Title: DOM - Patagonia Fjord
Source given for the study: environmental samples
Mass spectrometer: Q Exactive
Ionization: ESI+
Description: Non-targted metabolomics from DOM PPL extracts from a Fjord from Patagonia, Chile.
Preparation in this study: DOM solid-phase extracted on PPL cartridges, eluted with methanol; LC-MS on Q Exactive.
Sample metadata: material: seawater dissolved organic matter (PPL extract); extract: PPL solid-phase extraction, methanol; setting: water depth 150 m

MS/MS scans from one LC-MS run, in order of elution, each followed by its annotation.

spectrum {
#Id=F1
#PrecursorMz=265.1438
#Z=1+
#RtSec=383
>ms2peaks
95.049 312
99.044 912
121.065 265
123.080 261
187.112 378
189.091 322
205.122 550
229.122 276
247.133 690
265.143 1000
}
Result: Ion formula C15H21O4+; adduct and structure open. (p = 1.00).
Peak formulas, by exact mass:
- 95.049 C6H7O+
- 99.044 C5H7O2+
- 187.112 C13H15O+ (C2H6O3 lost)
- 189.091 C12H13O2+ (C3H8O2 lost)
- 205.122 C13H17O2+ (C2H4O2 lost)
- 229.122 C15H17O2+ (2 H2O lost)
- 247.133 C15H19O3+ (H2O lost)
- 265.143 C15H21O4+ precursor

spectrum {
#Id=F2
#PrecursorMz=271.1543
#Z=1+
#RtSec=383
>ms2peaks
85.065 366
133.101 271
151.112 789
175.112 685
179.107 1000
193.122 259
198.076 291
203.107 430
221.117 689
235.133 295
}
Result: Ion formula C14H23O5+; adduct and structure open. (p = 1.00).
Peak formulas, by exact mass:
- 85.065 C5H9O+
- 151.112 C10H15O+
- 175.112 C12H15O+ (C2H8O4 lost)
- 179.107 C11H15O2+ (C3H8O3 lost)
- 193.122 C12H17O2+ (C2H6O3 lost)
- 203.107 C13H15O2+ (CH8O3 lost)
- 221.117 C13H17O3+ (CH6O2 lost)
- 235.133 C14H19O3+ (2 H2O lost)

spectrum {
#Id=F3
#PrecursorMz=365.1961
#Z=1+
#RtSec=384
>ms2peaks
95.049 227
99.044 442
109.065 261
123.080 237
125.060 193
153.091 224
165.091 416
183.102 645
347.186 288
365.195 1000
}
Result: Ion formula C20H29O6+; adduct and structure open. (p = 0.99).
Peak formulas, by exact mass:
- 95.049 C6H7O+
- 99.044 C5H7O2+
- 109.065 C7H9O+
- 153.091 C9H13O2+
- 183.102 C10H15O3+
- 347.186 C20H27O5+ (H2O lost)
- 365.195 C20H29O6+ precursor

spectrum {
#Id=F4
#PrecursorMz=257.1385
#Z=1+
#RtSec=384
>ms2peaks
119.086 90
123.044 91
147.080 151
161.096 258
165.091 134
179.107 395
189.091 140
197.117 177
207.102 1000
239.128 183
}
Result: Ion formula C13H21O5+; adduct and structure open. (p = 1.00).
Peak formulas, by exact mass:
- 119.086 C9H11+
- 123.044 C7H7O2+
- 147.080 C10H11O+
- 161.096 C11H13O+ (C2H8O4 lost)
- 179.107 C11H15O2+ (C2H6O3 lost)
- 189.091 C12H13O2+ (CH8O3 lost)
- 197.117 C11H17O3+ (C2H4O2 lost)
- 207.102 C12H15O3+ (CH6O2 lost)
- 239.128 C13H19O4+ (H2O lost)

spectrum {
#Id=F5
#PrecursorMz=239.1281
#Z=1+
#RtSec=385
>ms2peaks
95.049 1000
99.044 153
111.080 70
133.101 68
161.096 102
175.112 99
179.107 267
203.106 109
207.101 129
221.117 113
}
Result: Ion formula C13H19O4+; adduct and structure open. (p = 1.00) Co-elutes with F4, which gives this ion as a fragment: possibly formed in the source.
Peak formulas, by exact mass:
- 95.049 C6H7O+
- 99.044 C5H7O2+
- 111.080 C7H11O+
- 161.096 C11H13O+ (C2H6O3 lost)
- 175.112 C12H15O+ (CH2O2 + H2O lost)
- 179.107 C11H15O2+ (C2H4O2 lost)
- 203.106 C13H15O2+ (2 H2O lost)
- 207.101 C12H15O3+ (CH4O lost)
- 221.117 C13H17O3+ (H2O lost)

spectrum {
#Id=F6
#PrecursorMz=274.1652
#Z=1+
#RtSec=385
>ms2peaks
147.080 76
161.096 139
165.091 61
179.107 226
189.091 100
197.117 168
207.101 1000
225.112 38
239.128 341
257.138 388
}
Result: Likely formula C13H20O5 ([M+NH4]+, ion C13H24NO5+). (p = 1.00).
Peak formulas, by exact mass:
- 147.080 C10H11O+
- 161.096 C11H13O+
- 179.107 C11H15O2+ (C2H9NO3 lost)
- 189.091 C12H13O2+ (CH11NO3 lost)
- 197.117 C11H17O3+ (C2H7NO2 lost)
- 207.101 C12H15O3+ (CH9NO2 lost)
- 239.128 C13H19O4+ (H2O + NH3 lost)
- 257.138 C13H21O5+ (NH3 lost)

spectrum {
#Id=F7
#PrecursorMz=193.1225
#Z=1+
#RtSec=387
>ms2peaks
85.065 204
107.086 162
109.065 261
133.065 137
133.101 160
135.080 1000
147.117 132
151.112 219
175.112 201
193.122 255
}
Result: Ion formula C12H17O2+; adduct and structure open. (p = 1.00).
Peak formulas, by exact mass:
- 85.065 C5H9O+
- 107.086 C8H11+ (C4H6O2 lost)
- 109.065 C7H9O+ (C5H8O lost)
- 133.065 C9H9O+ (C3H8O lost)
- 147.117 C11H15+ (CH2O2 lost)
- 151.112 C10H15O+ (C2H2O lost)
- 175.112 C12H15O+ (H2O lost)
- 193.122 C12H17O2+ precursor

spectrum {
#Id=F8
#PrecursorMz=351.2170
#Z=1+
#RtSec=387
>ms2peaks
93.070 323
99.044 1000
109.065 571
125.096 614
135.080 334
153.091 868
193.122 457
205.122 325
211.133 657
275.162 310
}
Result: Ion formula C20H31O5+; adduct and structure open. (p = 1.00).
Peak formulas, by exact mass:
- 93.070 C7H9+
- 99.044 C5H7O2+
- 109.065 C7H9O+
- 125.096 C8H13O+
- 153.091 C9H13O2+
- 193.122 C12H17O2+
- 205.122 C13H17O2+
- 211.133 C12H19O3+

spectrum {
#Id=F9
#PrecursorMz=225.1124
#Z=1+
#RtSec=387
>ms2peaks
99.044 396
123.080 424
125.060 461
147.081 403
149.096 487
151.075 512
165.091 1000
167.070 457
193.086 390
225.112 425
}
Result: Likely formula C12H16O4 ([M+H]+, ion C12H17O4+). (p = 0.71).
Peak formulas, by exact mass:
- 99.044 C5H7O2+
- 147.081 C10H11O+ (C2H6O3 lost)
- 151.075 C9H11O2+ (C3H6O2 lost)
- 167.070 C9H11O3+ (C3H6O lost)
- 193.086 C11H13O3+ (CH4O lost)
- 225.112 C12H17O4+ precursor

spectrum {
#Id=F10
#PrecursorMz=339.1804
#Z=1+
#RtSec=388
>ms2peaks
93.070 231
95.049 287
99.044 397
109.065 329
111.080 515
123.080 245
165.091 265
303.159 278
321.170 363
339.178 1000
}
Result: Unassigned.

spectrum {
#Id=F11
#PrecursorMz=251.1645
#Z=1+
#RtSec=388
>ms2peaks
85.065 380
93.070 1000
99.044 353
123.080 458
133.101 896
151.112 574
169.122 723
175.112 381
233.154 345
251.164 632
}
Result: Ion formula C15H23O3+; adduct and structure open. (p = 1.00).
Peak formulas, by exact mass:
- 85.065 C5H9O+
- 93.070 C7H9+
- 99.044 C5H7O2+
- 151.112 C10H15O+
- 169.122 C10H17O2+ (C5H6O lost)
- 175.112 C12H15O+ (C3H8O2 lost)
- 233.154 C15H21O2+ (H2O lost)
- 251.164 C15H23O3+ precursor

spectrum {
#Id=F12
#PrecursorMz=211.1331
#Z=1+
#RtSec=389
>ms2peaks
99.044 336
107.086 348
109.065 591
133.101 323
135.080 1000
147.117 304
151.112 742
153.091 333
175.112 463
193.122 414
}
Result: Ion formula C12H19O3+; adduct and structure open. (p = 1.00).
Peak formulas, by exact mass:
- 99.044 C5H7O2+
- 107.086 C8H11+
- 109.065 C7H9O+
- 147.117 C11H15+ (CH2O2 + H2O lost)
- 151.112 C10H15O+ (C2H4O2 lost)
- 153.091 C9H13O2+ (C3H6O lost)
- 175.112 C12H15O+ (2 H2O lost)
- 193.122 C12H17O2+ (H2O lost)

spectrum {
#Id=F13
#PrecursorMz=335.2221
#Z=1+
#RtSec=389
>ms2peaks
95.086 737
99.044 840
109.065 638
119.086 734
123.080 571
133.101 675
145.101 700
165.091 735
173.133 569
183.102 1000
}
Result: Ion formula C20H31O4+; adduct and structure open. (p = 1.00).
Peak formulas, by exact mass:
- 95.086 C7H11+
- 99.044 C5H7O2+
- 109.065 C7H9O+
- 119.086 C9H11+
- 173.133 C13H17+
- 183.102 C10H15O3+

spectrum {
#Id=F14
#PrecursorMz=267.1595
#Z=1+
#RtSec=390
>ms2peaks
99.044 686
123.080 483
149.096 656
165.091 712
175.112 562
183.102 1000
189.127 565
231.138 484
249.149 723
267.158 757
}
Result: Ion formula C15H23O4+; adduct and structure open. (p = 1.00).
Peak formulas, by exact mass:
- 99.044 C5H7O2+
- 175.112 C12H15O+ (C3H8O3 lost)
- 183.102 C10H15O3+ (C5H8O lost)
- 189.127 C13H17O+ (C2H6O3 lost)
- 231.138 C15H19O2+ (2 H2O lost)
- 249.149 C15H21O3+ (H2O lost)
- 267.158 C15H23O4+ precursor

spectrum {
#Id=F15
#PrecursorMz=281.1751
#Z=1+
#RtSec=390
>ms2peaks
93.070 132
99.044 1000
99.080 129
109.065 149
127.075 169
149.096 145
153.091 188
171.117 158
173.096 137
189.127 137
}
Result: Likely formula C16H24O4 ([M+H]+, ion C16H25O4+). (p = 0.82).
Peak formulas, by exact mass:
- 93.070 C7H9+
- 99.044 C5H7O2+
- 99.080 C6H11O+
- 109.065 C7H9O+
- 127.075 C7H11O2+
- 153.091 C9H13O2+
- 171.117 C13H15+
- 189.127 C13H17O+ (C3H8O3 lost)

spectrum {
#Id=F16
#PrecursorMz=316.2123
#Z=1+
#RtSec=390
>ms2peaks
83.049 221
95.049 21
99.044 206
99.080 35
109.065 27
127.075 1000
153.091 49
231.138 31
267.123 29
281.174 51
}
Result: Likely formula C16H26O5 ([M+NH4]+, ion C16H30NO5+). (p = 0.95).
Peak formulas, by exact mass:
- 83.049 C5H7O+
- 99.044 C5H7O2+
- 127.075 C7H11O2+
- 153.091 C9H13O2+
- 281.174 C16H25O4+ (H2O + NH3 lost)

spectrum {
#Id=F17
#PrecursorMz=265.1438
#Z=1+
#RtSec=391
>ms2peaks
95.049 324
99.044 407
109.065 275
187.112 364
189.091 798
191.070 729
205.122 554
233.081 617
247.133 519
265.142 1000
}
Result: Ion formula C15H21O4+; adduct and structure open. (p = 1.00).
Peak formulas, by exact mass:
- 95.049 C6H7O+
- 99.044 C5H7O2+
- 109.065 C7H9O+
- 187.112 C13H15O+ (C2H6O3 lost)
- 189.091 C12H13O2+ (C3H8O2 lost)
- 191.070 C11H11O3+ (C4H10O lost)
- 205.122 C13H17O2+ (C2H4O2 lost)
- 247.133 C15H19O3+ (H2O lost)
- 265.142 C15H21O4+ precursor

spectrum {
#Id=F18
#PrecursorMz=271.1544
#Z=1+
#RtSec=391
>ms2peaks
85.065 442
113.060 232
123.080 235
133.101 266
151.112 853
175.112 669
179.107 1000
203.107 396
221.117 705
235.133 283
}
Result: Ion formula C14H23O5+; adduct and structure open. (p = 1.00).
Peak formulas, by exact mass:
- 85.065 C5H9O+
- 113.060 C6H9O2+
- 151.112 C10H15O+
- 175.112 C12H15O+ (C2H8O4 lost)
- 179.107 C11H15O2+ (C3H8O3 lost)
- 203.107 C13H15O2+ (CH8O3 lost)
- 221.117 C13H17O3+ (CH6O2 lost)
- 235.133 C14H19O3+ (2 H2O lost)

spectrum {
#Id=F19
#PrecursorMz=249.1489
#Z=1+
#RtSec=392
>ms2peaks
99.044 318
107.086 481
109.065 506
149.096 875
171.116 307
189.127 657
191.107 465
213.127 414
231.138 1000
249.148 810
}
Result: Ion formula C15H21O3+; adduct and structure open. (p = 1.00).
Peak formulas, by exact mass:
- 99.044 C5H7O2+
- 107.086 C8H11+
- 109.065 C7H9O+
- 171.116 C13H15+ (C2H6O3 lost)
- 189.127 C13H17O+ (C2H4O2 lost)
- 191.107 C12H15O2+ (C3H6O lost)
- 213.127 C15H17O+ (2 H2O lost)
- 231.138 C15H19O2+ (H2O lost)
- 249.148 C15H21O3+ precursor

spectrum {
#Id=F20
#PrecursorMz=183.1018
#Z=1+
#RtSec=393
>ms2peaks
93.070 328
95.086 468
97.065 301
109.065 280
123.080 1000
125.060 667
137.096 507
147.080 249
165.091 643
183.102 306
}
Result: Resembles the [M+H]+ spectrum of a known compound (COc1ccc(OC)c(CCN)c1, m/z 182.1176); the precursor differs by +O -HN. So [M+H]+ of C10H14O3. The formula is firmer than the structure. May be an in-source fragment of F14.
Peak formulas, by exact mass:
- 93.070 C7H9+ (C3H6O3 lost)
- 95.086 C7H11+ (C3H4O3 lost)
- 97.065 C6H9O+ (C4H6O2 lost)
- 109.065 C7H9O+ (C3H6O2 lost)
- 137.096 C9H13O+ (CH2O2 lost)
- 147.080 C10H11O+ (2 H2O lost)
- 183.102 C10H15O3+ precursor

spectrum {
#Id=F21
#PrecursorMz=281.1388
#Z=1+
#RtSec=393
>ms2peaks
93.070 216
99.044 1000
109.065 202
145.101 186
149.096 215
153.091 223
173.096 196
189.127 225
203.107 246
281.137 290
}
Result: Ion formula C15H21O5+; adduct and structure open. (p = 1.00).
Peak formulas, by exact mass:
- 93.070 C7H9+
- 99.044 C5H7O2+
- 109.065 C7H9O+
- 153.091 C9H13O2+
- 173.096 C12H13O+
- 189.127 C13H17O+ (C2H4O4 lost)
- 203.107 C13H15O2+ (C2H6O3 lost)
- 281.137 C15H21O5+ precursor

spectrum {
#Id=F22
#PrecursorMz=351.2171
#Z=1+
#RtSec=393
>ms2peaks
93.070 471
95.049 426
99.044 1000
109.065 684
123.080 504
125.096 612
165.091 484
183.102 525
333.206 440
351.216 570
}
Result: Ion formula C20H31O5+; adduct and structure open. (p = 1.00).
Peak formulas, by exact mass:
- 93.070 C7H9+
- 95.049 C6H7O+
- 99.044 C5H7O2+
- 109.065 C7H9O+
- 125.096 C8H13O+
- 183.102 C10H15O3+
- 333.206 C20H29O4+ (H2O lost)
- 351.216 C20H31O5+ precursor

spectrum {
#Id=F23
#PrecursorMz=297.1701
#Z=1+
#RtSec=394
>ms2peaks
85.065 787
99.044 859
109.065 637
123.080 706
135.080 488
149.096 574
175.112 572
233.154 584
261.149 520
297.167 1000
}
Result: Ion formula C16H25O5+; adduct and structure open. (p = 1.00).
Peak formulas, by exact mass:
- 85.065 C5H9O+
- 99.044 C5H7O2+
- 109.065 C7H9O+
- 175.112 C12H15O+
- 233.154 C15H21O2+ (CH2O2 + H2O lost)
- 261.149 C16H21O3+ (2 H2O lost)
- 297.167 C16H25O5+ precursor

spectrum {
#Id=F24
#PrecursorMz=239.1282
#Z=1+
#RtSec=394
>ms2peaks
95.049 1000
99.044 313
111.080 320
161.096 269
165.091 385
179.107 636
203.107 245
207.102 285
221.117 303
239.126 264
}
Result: Ion formula C13H19O4+; adduct and structure open. (p = 1.00).
Peak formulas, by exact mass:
- 95.049 C6H7O+
- 99.044 C5H7O2+
- 111.080 C7H11O+
- 161.096 C11H13O+ (C2H6O3 lost)
- 179.107 C11H15O2+ (C2H4O2 lost)
- 203.107 C13H15O2+ (2 H2O lost)
- 207.102 C12H15O3+ (CH4O lost)
- 221.117 C13H17O3+ (H2O lost)
- 239.126 C13H19O4+ precursor

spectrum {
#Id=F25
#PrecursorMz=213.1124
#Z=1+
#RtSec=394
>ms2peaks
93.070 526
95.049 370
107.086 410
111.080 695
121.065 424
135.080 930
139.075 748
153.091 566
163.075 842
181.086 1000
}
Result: Ion formula C11H17O4+; adduct and structure open. (p = 1.00).
Peak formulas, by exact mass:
- 93.070 C7H9+
- 95.049 C6H7O+
- 107.086 C8H11+
- 111.080 C7H11O+
- 139.075 C8H11O2+ (C3H6O2 lost)
- 153.091 C9H13O2+ (C2H4O2 lost)
- 163.075 C10H11O2+ (CH6O2 lost)
- 181.086 C10H13O3+ (CH4O lost)

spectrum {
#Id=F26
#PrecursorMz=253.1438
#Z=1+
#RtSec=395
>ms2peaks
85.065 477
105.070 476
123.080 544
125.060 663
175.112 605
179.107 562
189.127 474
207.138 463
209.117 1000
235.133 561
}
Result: Ion formula C14H21O4+; adduct and structure open. (p = 0.99).
Peak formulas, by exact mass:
- 85.065 C5H9O+
- 105.070 C8H9+
- 175.112 C12H15O+ (C2H6O3 lost)
- 179.107 C11H15O2+ (C3H6O2 lost)
- 189.127 C13H17O+ (CH2O2 + H2O lost)
- 207.138 C13H19O2+ (CH2O2 lost)
- 209.117 C12H17O3+ (C2H4O lost)
- 235.133 C14H19O3+ (H2O lost)

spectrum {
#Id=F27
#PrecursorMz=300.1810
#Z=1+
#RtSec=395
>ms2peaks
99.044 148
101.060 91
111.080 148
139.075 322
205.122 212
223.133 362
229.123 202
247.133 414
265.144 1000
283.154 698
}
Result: Likely formula C15H22O5 ([M+NH4]+, ion C15H26NO5+). (p = 0.98).
Peak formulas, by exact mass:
- 99.044 C5H7O2+
- 101.060 C5H9O2+
- 111.080 C7H11O+
- 139.075 C8H11O2+
- 205.122 C13H17O2+ (C2H9NO3 lost)
- 223.133 C13H19O3+ (C2H7NO2 lost)
- 229.123 C15H17O2+ (H9NO3 lost)
- 247.133 C15H19O3+ (2 H2O + NH3 lost)
- 265.144 C15H21O4+ (H2O + NH3 lost)
- 283.154 C15H23O5+ (NH3 lost)

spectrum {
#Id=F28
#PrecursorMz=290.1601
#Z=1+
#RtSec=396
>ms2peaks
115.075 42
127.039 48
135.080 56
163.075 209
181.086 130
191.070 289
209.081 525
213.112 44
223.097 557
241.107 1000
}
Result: Likely formula C13H20O6 ([M+NH4]+, ion C13H24NO6+). (p = 0.92).
Peak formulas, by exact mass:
- 115.075 C6H11O2+
- 127.039 C6H7O3+
- 163.075 C10H11O2+
- 181.086 C10H13O3+
- 191.070 C11H11O3+ (C2H13NO3 lost)
- 209.081 C11H13O4+ (C2H11NO2 lost)
- 213.112 C11H17O4+ (C2H7NO2 lost)
- 223.097 C12H15O4+ (CH9NO2 lost)
- 241.107 C12H17O5+ (CH7NO lost)

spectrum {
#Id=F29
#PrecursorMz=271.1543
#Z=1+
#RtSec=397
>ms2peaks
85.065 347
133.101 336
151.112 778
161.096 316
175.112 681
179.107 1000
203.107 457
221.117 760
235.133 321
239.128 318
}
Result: Ion formula C14H23O5+; adduct and structure open. (p = 1.00).
Peak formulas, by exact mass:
- 85.065 C5H9O+
- 151.112 C10H15O+
- 161.096 C11H13O+
- 175.112 C12H15O+ (C2H8O4 lost)
- 179.107 C11H15O2+ (C3H8O3 lost)
- 203.107 C13H15O2+ (CH8O3 lost)
- 221.117 C13H17O3+ (CH6O2 lost)
- 235.133 C14H19O3+ (2 H2O lost)
- 239.128 C13H19O4+ (CH4O lost)

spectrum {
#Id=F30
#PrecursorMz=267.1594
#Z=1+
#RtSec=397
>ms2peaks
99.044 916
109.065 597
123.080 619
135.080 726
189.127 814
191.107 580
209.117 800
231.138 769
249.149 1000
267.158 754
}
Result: Ion formula C15H23O4+; adduct and structure open. (p = 1.00).
Peak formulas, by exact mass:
- 99.044 C5H7O2+
- 109.065 C7H9O+
- 189.127 C13H17O+ (C2H6O3 lost)
- 191.107 C12H15O2+ (C3H8O2 lost)
- 209.117 C12H17O3+ (C3H6O lost)
- 231.138 C15H19O2+ (2 H2O lost)
- 249.149 C15H21O3+ (H2O lost)
- 267.158 C15H23O4+ precursor
